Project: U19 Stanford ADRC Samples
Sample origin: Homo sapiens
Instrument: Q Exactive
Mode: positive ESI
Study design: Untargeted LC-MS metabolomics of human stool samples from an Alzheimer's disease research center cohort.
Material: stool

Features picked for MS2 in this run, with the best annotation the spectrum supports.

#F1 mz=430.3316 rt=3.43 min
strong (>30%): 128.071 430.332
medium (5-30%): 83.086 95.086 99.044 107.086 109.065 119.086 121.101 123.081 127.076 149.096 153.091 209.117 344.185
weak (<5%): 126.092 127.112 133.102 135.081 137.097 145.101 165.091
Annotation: Composition C27H44NO3+; not identified further.

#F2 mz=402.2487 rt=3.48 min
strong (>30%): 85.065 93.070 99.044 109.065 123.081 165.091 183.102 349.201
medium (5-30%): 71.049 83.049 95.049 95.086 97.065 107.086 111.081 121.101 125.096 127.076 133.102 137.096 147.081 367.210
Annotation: Ion C20H36NO7+, likely [M+NH4]+ of C20H32O7; structure open.

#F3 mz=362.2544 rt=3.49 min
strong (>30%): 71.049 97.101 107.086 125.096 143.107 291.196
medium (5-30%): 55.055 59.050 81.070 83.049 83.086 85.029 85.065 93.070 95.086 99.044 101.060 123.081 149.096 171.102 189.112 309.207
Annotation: Ion C18H36NO6+, likely [M+NH4]+ of C18H32O6; structure open.

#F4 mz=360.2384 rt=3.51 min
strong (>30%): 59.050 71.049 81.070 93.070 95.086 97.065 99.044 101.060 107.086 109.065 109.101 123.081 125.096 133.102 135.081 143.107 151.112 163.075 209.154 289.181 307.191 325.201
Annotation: Composition C18H34NO6+; not identified further.

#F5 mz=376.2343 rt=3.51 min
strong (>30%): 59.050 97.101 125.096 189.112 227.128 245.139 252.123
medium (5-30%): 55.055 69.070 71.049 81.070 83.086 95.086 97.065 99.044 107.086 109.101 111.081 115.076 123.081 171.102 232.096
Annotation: Ion C18H34NO7+, likely [M+NH4]+ of C18H30O7; structure open.

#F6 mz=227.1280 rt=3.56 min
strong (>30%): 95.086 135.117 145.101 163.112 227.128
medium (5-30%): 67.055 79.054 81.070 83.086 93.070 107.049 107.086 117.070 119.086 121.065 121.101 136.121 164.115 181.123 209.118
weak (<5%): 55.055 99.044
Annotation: Composition C12H19O4+; not identified further.

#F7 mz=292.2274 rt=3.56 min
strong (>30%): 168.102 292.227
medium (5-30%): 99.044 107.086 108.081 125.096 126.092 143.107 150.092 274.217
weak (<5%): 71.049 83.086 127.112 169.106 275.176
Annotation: Composition C18H30NO2+; not identified further.

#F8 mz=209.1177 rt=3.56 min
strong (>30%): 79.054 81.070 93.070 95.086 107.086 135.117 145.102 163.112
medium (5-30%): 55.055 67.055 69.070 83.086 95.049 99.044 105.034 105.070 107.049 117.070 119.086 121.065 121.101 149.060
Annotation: Composition C12H17O3+; not identified further.

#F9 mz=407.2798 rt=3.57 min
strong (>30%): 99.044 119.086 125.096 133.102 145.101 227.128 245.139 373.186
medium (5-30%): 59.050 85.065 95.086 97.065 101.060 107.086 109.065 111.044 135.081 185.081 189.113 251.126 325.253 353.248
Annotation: Ion C24H39O5+, likely [M+H]+ of C24H38O5; structure open.

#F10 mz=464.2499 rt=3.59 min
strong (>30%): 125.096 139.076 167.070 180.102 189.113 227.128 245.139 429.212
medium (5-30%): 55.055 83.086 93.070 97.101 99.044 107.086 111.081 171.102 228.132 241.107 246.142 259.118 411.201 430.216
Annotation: Composition C21H38NO10+; not identified further.

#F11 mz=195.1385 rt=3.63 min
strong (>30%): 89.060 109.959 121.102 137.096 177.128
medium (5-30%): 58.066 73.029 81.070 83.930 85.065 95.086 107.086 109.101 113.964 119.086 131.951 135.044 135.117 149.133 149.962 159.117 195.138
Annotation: Composition C12H19O2+; not identified further.

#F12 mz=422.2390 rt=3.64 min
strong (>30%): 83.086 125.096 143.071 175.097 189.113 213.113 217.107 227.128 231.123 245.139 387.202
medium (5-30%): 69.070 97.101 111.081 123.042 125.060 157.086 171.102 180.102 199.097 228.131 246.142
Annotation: Composition C19H36NO9+; not identified further. Likely class: Glycerolipids.

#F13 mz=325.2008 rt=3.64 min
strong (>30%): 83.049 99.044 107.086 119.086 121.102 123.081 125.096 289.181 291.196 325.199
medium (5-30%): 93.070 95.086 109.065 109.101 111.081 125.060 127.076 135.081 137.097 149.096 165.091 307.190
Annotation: Unassigned.

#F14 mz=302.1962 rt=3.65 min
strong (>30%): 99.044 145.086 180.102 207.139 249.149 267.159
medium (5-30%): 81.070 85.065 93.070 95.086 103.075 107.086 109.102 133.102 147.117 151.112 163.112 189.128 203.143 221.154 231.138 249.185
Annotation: Ion C15H28NO5+, likely [M+NH4]+ of C15H24O5; structure open.

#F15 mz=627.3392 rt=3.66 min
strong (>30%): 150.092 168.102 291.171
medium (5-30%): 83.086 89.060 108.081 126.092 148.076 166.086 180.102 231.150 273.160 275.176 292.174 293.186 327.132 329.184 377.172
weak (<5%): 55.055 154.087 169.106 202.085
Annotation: Ion C33H47N4O8+, likely [M+H]+ of C33H46N4O8; structure open. Likely class: Tetrapyrroles and derivatives.

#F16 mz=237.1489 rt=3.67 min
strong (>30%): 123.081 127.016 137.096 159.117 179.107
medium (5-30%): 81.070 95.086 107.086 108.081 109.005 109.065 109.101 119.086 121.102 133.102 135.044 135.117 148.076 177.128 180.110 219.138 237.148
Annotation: Ion C14H21O3+, likely [M+H]+ of C14H20O3; structure open.
Ranked candidates for C14H20O3 [M+H]+: CC(=O)C=C(C)C12OOC(C=C1C)CC2(C)C, p=42%; CC(=O)C=C(C)C1(O)C(C)=CC(=O)CC1(C)C, p=12%; CC(=O)C=CC12OC1(C)C1(CCC2(C)C)CO1, p=10%; 4-[5-(4-oxopentan-2-yl)furan-2-yl]pentan-2-one, CC(=O)CC(C)c1ccc(C(C)CC(C)=O)o1, p=8%; none of these, p=28%

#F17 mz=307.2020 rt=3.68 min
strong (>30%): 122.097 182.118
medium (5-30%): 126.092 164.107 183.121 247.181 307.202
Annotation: Best ion formula, uncertain: C17H27N2O3+.

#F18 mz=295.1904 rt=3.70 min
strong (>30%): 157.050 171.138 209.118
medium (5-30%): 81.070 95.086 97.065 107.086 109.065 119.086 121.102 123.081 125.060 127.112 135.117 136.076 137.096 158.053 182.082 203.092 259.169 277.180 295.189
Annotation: Composition C17H27O4+; not identified further.

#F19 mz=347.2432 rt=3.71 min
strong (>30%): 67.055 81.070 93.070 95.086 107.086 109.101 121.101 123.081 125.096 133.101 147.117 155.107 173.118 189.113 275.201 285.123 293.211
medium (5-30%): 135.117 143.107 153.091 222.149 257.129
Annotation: Ion C18H35O6+, likely [M+H]+ of C18H34O6; structure open.

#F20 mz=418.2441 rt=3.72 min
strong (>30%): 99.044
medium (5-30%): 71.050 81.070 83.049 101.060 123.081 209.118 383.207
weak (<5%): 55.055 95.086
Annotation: Ion C20H36NO8+, likely [M+NH4]+ of C20H32O8; structure open.

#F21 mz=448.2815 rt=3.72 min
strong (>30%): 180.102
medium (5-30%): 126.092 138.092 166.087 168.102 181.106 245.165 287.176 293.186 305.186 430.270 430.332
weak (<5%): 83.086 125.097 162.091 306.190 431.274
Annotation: Best ion formula, uncertain: C24H38N3O5+.

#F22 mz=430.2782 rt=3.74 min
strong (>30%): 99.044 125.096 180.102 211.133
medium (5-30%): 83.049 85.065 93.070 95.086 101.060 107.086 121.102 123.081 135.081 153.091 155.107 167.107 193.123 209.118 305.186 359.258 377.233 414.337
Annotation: Composition C22H40NO7+; not identified further.

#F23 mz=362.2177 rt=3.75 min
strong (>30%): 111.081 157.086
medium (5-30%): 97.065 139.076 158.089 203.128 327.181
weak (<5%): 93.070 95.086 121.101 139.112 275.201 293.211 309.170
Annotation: Ion C17H32NO7+, likely [M+NH4]+ of C17H28O7; structure open.
Ranked candidates for C17H28O7 [M+NH4]+: Monic acid A, CC(=CC(=O)O)CC1OCC(CC2OC2C(C)C(C)O)C(O)C1O, p=28%; none of these, p=72%

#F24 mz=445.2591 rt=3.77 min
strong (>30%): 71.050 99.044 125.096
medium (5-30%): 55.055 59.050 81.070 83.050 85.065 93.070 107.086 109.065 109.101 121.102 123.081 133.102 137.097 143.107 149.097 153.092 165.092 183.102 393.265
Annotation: Composition C26H37O6+; not identified further. Another ion of the same compound would help confirm this.

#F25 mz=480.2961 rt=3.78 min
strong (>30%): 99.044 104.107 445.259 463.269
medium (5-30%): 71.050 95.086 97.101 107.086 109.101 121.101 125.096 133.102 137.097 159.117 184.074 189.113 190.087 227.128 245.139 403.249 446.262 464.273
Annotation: Composition C26H42NO7+; not identified further.
